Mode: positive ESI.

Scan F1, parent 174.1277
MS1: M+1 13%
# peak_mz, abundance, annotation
91.0545, 301, C7H7+ (C5H9N lost)
92.0027, 121, 
106.0652, 126, C7H8N+ (C5H8 lost)
118.0650, 149, C8H8N+ (C4H8 lost)
130.0651, 128, C9H8N+ (C3H8 lost)
132.0811, 179, C9H10N+ (C3H6 lost)
144.0808, 359, C10H10N+ (C2H6 lost)
174.1279, 999, precursor
Result: The ion is C12H16N+. RT 5.1 min. Energy setting: 53.

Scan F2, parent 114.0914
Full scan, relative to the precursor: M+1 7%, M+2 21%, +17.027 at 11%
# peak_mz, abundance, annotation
60.0447, 217, C2H6NO+ (C4H6 lost)
72.0809, 438, C4H10N+ (C2H2O lost)
92.0031, 266, 
93.9023, 156, 
114.0914, 999, precursor
Result: The ion is C6H12NO+. RT 5.1 min. Energy setting: 53.
Candidates for C6H11NO [M+H]+, with the chance of each: 1-(2,3-dimethylaziridin-1-yl)ethanone, CC(=O)N1C(C)C1C (0.05) | N-acetylpyrrolidine, CC(=O)N1CCCC1 (0.05) | none of these (0.90)

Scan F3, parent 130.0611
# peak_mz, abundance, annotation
53.0025, 18, 
55.9346, 22, 
57.0702, 131, 
60.0560, 72, 
70.0289, 37, 
71.0129, 839, C3H3O2+ (CH5N3 lost)
71.0606, 88, C3H7N2+ (CHNO2 lost)
72.9372, 76, 
74.0966, 103, 
85.0397, 169, C3H5N2O+ (CH3NO lost)
85.0508, 22, 
87.0041, 173, 
88.0394, 999, C3H6NO2+ (CH2N2 lost)
88.0871, 19, 
90.9479, 35, 
96.0093, 44, 
110.0199, 87, 
113.9637, 117, 
Result: C4H8N3O2+; most likely C4H7N3O2 as [M+H]+. No structure assigned. RT 5.1 min. Energy setting: 53.

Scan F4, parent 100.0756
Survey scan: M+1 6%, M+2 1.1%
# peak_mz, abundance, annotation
58.0654, 999, C3H8N+ (C2H2O lost)
60.0447, 767, C2H6NO+ (C3H4 lost)
61.0399, 725, 
61.0480, 375, 
72.0809, 508, C4H10N+ (CO lost)
74.0964, 657, 
Result: The ion is C5H10NO+. RT 5.2 min. Energy setting: 53.

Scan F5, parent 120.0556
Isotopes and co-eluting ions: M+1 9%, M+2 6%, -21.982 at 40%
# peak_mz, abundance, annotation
52.0186, 999, C3H2N+ (C3H4N2 lost)
65.9952, 228, 
74.0603, 211, 
75.0724, 213, 
77.0866, 229, 
79.0212, 486, 
79.0291, 561, C4H3N2+ (C2H3N lost)
Result: The ion is C6H6N3+. RT 5.2 min. Energy setting: 53.

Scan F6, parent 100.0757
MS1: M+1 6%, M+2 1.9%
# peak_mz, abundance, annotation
58.0290, 17, 
59.0323, 17, 
59.0607, 70, 
60.0447, 999, C2H6NO+ (C3H4 lost)
60.0810, 68, 
76.9847, 17, 
Result: The ion is C5H10NO+. RT 5.2 min. Energy setting: 53.

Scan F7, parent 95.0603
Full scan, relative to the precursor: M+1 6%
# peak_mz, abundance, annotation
54.0342, 999, C3H4N+ (C2H3N lost)
55.0420, 22, 
95.0604, 37, precursor
Result: The ion is C5H7N2+. RT 5.3 min. Energy setting: 53.

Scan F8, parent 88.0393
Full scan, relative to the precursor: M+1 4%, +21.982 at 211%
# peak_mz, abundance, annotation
56.0499, 170, 
58.0654, 40, 
70.0653, 148, 
71.0129, 999, C3H3O2+ (NH3 lost)
71.0497, 24, 
88.0394, 252, precursor
Result: The ion is C3H6NO2+. RT 5.3 min. Energy setting: 53.

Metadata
Instrument: Thermo Q Exactive Orbitrap
Run type: blank
Title: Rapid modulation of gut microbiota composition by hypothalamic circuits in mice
